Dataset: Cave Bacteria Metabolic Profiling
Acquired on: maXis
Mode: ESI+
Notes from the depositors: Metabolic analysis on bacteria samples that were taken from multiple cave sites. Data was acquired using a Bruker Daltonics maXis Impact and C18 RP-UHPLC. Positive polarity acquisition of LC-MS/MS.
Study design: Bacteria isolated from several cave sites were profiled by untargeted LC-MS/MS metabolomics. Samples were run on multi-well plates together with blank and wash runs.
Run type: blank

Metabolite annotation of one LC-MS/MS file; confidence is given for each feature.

{"SpectrumId": 1, "Z": "1+", "RtS": 175, "SelectedIonMz": 287.2371, "peaks": [[287.2364,100,"C20H31O+ (precursor)"],[147.1164,39,"C11H15+"],[285.2202,38],[269.2254,29,"C20H29+"],[133.1009,26,"C10H13+"],[213.1637,21,"C16H21+"],[199.1468,16,"C15H19+"],[131.0838,16,"C10H11+"],[145.1019,14,"C11H13+"],[185.1315,13,"C14H17+"],[161.1318,13,"C12H17+"],[107.0855,13,"C8H11+"],[157.1008,12,"C12H13+"],[171.1177,12,"C13H15+"],[151.1105,11,"C10H15O+"],[105.0700,11,"C8H9+"],[143.0853,11,"C11H11+"],[161.0947,11,"C11H13O+"],[270.2306,10],[123.1168,9,"C9H15+"],[189.1648,9,"C14H21+"],[187.1487,9,"C14H19+"],[128.0602,9],[117.0699,9,"C9H9+"],[148.1219,9],[135.1155,9,"C10H15+"],[231.1751,9,"C16H23O+"],[173.1318,8,"C13H17+"]]}
ID: The ion is C20H31O+.

{"SpectrumId": 2, "Z": "1+", "RtS": 182, "SelectedIonMz": 273.2212, "peaks": [[273.2207,100,"C19H29O+ (precursor)"],[201.1634,49,"C15H21+"],[97.0634,30,"C6H9O+"],[163.1137,21,"C11H15O+"],[111.0802,20,"C7H11O+"],[161.1331,20,"C12H17+"],[149.0965,19,"C10H13O+"],[255.2101,18,"C19H27+"],[123.0815,17,"C8H11O+"],[105.0708,17,"C8H9+"],[258.2004,16],[121.0993,16],[143.0837,15],[145.1000,14,"C11H13+"],[175.1116,14,"C12H15O+"],[121.0647,14,"C8H9O+"],[131.0862,13,"C10H11+"],[138.1001,12],[157.1020,12,"C12H13+"],[135.0787,12,"C9H11O+"],[202.1684,11],[189.1253,11,"C13H17O+"],[188.1218,11],[215.1438,11,"C15H19O+"],[119.0859,10,"C9H11+"],[245.1954,10],[162.1065,9],[92.8723,9]]}
ID: The ion is C19H29O+.

{"SpectrumId": 3, "Z": "1+", "RtS": 658, "SelectedIonMz": 273.2211, "peaks": [[273.2204,100,"C19H29O+ (precursor)"],[258.1996,40],[188.1185,38],[201.1604,38],[145.1004,27,"C11H13+"],[163.1095,26],[215.1415,24,"C15H19O+"],[121.1028,23,"C9H13+"],[161.1346,22],[129.0670,22],[159.1174,22,"C12H15+"],[259.2034,19],[109.1024,18,"C8H13+"],[123.0792,17,"C8H11O+"],[149.0934,17],[107.0860,17,"C8H11+"],[161.0942,17],[173.1301,15],[189.1204,15],[147.1176,14,"C11H15+"],[191.1437,14,"C13H19O+"],[216.1447,14],[245.1994,14],[156.1009,14],[185.1412,14],[189.1637,13,"C14H21+"],[145.0647,13,"C10H9O+"],[190.1345,13]]}
ID: The ion is C19H29O+.

{"SpectrumId": 4, "Z": "1+", "RtS": 660, "SelectedIonMz": 287.2366, "peaks": [[287.2364,100,"C20H31O+ (precursor)"],[135.0800,50,"C9H11O+"],[285.2193,29],[161.1313,21,"C12H17+"],[217.1619,18],[187.1479,18,"C14H19+"],[145.1007,17,"C11H13+"],[199.1504,17,"C15H19+"],[151.1077,16],[121.1010,16,"C9H13+"],[213.1600,16],[159.1183,15,"C12H15+"],[202.8696,15],[149.1350,15],[185.1294,14],[269.2252,14,"C20H29+"],[229.1931,14,"C17H25+"],[227.1773,13,"C17H23+"],[147.1166,13,"C11H15+"],[187.1140,13,"C13H15O+"],[137.0943,12,"C9H13O+"],[189.1300,12],[131.0860,12,"C10H11+"],[121.0616,11],[157.1005,11,"C12H13+"],[107.0862,11,"C8H11+"],[110.1050,11],[188.1180,11]]}
ID: The ion is C20H31O+.

{"SpectrumId": 5, "Z": "1+", "RtS": 663, "SelectedIonMz": 287.2372, "peaks": [[287.2369,100,"C20H31O+ (precursor)"],[177.1263,28,"C12H17O+"],[285.2218,28],[159.1178,25,"C12H15+"],[157.1015,25,"C12H13+"],[135.0803,23,"C9H11O+"],[149.0976,21,"C10H13O+"],[269.2281,21,"C20H29+"],[143.0838,20,"C11H11+"],[161.1298,20],[165.1291,19,"C11H17O+"],[145.0992,18],[170.9709,17],[231.1729,17,"C16H23O+"],[135.1194,17],[95.0851,15,"C7H11+"],[163.1119,15,"C11H15O+"],[109.1001,15,"C8H13+"],[136.1191,15],[105.0689,15,"C8H9+"],[166.1308,14],[197.1390,14],[121.1030,14,"C9H13+"],[136.0880,14],[120.0860,13],[144.0927,13],[171.1204,13],[173.1311,13,"C13H17+"]]}
ID: The ion is C20H31O+.

{"SpectrumId": 6, "Z": "1+", "RtS": 1130, "SelectedIonMz": 285.2209, "peaks": [[285.2213,100,"C20H29O+ (precursor)"],[121.1015,11,"C9H13+"],[109.1004,10,"C8H13+"],[135.1161,10,"C10H15+"],[199.1508,9],[201.1261,9,"C14H17O+"],[157.1024,8,"C12H13+"],[119.0851,7,"C9H11+"],[107.0845,7,"C8H11+"],[170.1059,6],[95.0880,6],[147.1188,6,"C11H15+"],[171.1191,6],[243.1711,6],[145.0985,5],[161.0972,5,"C11H13O+"],[242.1688,5],[173.0956,5,"C12H13O+"],[228.1829,5],[267.2130,5,"C20H27+"],[143.0859,5,"C11H11+"],[201.1597,5],[173.1285,5],[185.1290,5],[215.1416,5,"C15H19O+"],[211.1465,5,"C16H19+"],[169.0964,5],[131.0839,4,"C10H11+"]]}
ID: The ion is C20H29O+.

{"SpectrumId": 7, "Z": "1+", "RtS": 1140, "SelectedIonMz": 273.2211, "peaks": [[273.2213,100,"C19H29O+ (precursor)"],[258.1958,52],[201.1634,32,"C15H21+"],[215.1442,28,"C15H19O+"],[105.0702,17,"C8H9+"],[177.1652,17,"C13H21+"],[157.1021,16,"C12H13+"],[135.0826,16],[188.1196,15],[111.0803,14,"C7H11O+"],[199.1529,14],[139.1111,14,"C9H15O+"],[121.1005,13,"C9H13+"],[121.0632,13,"C8H9O+"],[255.2156,12],[163.1127,12,"C11H15O+"],[259.2042,12,"C18H27O+"],[217.1568,12,"C15H21O+"],[245.2235,11],[149.0981,11],[189.1295,11,"C13H17O+"],[175.1126,10,"C12H15O+"],[175.1511,10],[173.0936,10],[189.1632,9,"C14H21+"],[145.1004,9,"C11H13+"],[161.1320,9,"C12H17+"],[147.0753,9]]}
ID: The ion is C19H29O+.
